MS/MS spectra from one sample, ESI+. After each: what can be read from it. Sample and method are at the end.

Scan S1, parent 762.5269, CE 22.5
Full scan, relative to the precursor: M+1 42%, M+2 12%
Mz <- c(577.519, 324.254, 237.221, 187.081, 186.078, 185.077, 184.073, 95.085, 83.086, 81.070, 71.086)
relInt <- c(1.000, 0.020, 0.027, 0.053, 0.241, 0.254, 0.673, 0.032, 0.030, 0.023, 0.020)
annotation <- c("C37H69O4+", NA, NA, NA, NA, NA, NA, NA, NA, NA, NA)
Call: phosphatidylserine; PS 34:1; C40H76NO10P; [M+H]+. Elutes at 8.0 min.

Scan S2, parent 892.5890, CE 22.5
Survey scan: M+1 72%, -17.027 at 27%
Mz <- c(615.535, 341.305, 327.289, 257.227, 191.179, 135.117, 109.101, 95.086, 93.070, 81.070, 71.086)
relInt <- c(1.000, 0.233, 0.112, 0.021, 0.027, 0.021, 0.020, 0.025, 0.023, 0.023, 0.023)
annotation <- c("C40H71O4+", "C21H41O3+", "C20H39O3+", NA, NA, NA, NA, NA, NA, NA, NA)
Call: Lipid: PI 37:3 (C46H83O13P, [M+NH4]+). Elutes at 8.1 min.

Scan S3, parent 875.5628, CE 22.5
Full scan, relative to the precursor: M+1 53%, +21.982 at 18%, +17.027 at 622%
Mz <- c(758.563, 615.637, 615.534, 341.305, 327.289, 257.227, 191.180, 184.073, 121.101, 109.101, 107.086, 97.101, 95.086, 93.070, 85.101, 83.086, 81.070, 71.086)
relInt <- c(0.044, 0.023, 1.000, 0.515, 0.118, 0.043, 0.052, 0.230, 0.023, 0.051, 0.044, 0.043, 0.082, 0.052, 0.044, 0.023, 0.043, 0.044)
annotation <- c(NA, NA, "C40H71O4+", "C21H41O3+", "C20H39O3+", "C19H29+", "C14H23+", "C9H12O4+•", NA, "C8H13+", "C8H11+", "C7H13+", "C7H11+", "C7H9+", "C6H13+", NA, "C6H9+", "C5H11+")
Call: Lipid PI 37:3 (C46H83O13P, [M+H]+); chains and positions are not fixed. Estimated probability 0.93. Elutes at 8.1 min.

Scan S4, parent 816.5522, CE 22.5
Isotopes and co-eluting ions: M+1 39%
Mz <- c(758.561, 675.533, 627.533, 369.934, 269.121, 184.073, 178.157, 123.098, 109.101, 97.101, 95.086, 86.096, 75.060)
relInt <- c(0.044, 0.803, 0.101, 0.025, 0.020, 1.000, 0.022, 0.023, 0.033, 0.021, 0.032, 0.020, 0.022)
annotation <- c(NA, NA, "C41H71O4+", NA, NA, "C5H15NO4P+", NA, NA, NA, NA, NA, NA, NA)
Call: Ion formula C47H79NO8P+; adduct and structure open. Estimated probability 0.92. Elutes at 8.1 min.

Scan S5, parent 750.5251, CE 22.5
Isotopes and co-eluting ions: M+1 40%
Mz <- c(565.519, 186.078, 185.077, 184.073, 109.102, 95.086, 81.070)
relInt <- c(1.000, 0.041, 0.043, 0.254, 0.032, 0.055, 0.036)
annotation <- c("C36H69O4+", NA, NA, NA, NA, "C7H11+", NA)
Call: Lipid: PS 33:0 (C39H76NO10P, [M+H]+). Elutes at 8.1 min.

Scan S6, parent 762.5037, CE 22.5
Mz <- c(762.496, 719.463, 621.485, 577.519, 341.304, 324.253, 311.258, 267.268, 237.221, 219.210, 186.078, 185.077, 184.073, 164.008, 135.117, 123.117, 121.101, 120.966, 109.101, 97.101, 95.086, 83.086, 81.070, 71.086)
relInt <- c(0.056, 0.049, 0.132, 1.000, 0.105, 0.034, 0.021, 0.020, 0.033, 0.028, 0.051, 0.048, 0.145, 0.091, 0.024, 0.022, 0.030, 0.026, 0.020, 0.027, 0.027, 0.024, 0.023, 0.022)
annotation <- c("C41H74NNaO8P+ precursor", "C39H69NaO8P+", "C39H66NaO4+", NA, "C21H41O3+", NA, NA, NA, NA, NA, NA, NA, NA, "C2H8NNaO4P+", NA, NA, NA, NA, NA, NA, NA, NA, NA, NA)
Call: Ion formula C41H74NNaO8P+; adduct and structure open. Likely class: Glycerophospholipids. Another ion of the same compound would help confirm this. Estimated probability 0.97. Elutes at 8.1 min.

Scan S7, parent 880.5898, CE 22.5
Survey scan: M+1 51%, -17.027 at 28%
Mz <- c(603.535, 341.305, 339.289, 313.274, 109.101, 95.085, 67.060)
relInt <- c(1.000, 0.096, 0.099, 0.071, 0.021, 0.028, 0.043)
annotation <- c("C39H71O4+", "C21H41O3+", "C21H39O3+", "C19H37O3+", NA, NA, NA)
Call: [M+NH4]+ of PI 36:2, C45H83O13P (rule-based lipid annotation). Elutes at 8.1 min.

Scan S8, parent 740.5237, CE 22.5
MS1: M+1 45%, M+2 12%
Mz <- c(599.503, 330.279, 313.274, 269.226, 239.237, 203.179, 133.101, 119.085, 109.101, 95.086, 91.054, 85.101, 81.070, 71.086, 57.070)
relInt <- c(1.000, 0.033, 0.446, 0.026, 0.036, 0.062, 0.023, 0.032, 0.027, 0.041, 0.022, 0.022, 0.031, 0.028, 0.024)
annotation <- c("C39H67O4+", NA, "C19H37O3+", NA, NA, "C15H23+", NA, NA, NA, "C7H11+", NA, NA, NA, NA, NA)
Call: PE 36:4, C41H74NO8P, [M+H]+; phosphatidylethanolamine by its class-specific fragments. Elutes at 8.1 min.

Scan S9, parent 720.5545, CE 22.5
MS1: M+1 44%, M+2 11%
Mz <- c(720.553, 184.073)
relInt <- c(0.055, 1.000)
annotation <- c("C39H79NO8P+ precursor", "C5H15NO4P+")
Call: Ion formula C39H79NO8P+; adduct and structure open. Likely class: Glycerophospholipids. Estimated probability 0.99. Elutes at 8.2 min.

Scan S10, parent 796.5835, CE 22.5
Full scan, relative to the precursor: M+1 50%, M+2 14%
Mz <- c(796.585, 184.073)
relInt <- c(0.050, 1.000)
annotation <- c("C45H83NO8P+ precursor", "C5H15NO4P+")
Call: Tentative composition C45H83NO8P+. Elutes at 8.2 min.

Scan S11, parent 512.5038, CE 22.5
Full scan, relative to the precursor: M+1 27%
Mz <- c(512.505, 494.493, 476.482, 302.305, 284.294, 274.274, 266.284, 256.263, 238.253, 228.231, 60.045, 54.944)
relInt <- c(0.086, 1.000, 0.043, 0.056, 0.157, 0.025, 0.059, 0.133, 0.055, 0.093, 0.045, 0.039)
annotation <- c("C32H66NO3+ precursor", "C32H64NO2+", "C32H62NO+", "C18H40NO2+", "C18H38NO+", NA, "C18H36N+", "C16H34NO+", "C16H32N+", "C14H30NO+", "C2H6NO+", NA)
Call: Lipid Cer 32:0;O2 (C32H65NO3, [M+H]+); chains and positions are not fixed. Estimated probability 0.97. Elutes at 8.2 min.

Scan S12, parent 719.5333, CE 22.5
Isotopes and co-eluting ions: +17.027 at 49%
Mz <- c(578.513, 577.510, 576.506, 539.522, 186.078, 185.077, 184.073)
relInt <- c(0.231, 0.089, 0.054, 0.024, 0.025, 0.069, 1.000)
annotation <- c("C36H68NO4+", NA, NA, NA, NA, NA, "C5H15NO4P+")
Call: Ion formula C38H76N2O8P+; adduct and structure open. Another ion of the same compound would help confirm this. Estimated probability 0.90. Elutes at 8.2 min.

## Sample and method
Sample origin: Homo sapiens
Instrument: Thermo Q Exactive Orbitrap
Treatment: desaturase inhibitor
Strain: HepG2
Method: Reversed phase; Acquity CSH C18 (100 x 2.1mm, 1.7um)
Material: HepG2 cells
Time: 24 h
This injection: variable: SDC_i
Data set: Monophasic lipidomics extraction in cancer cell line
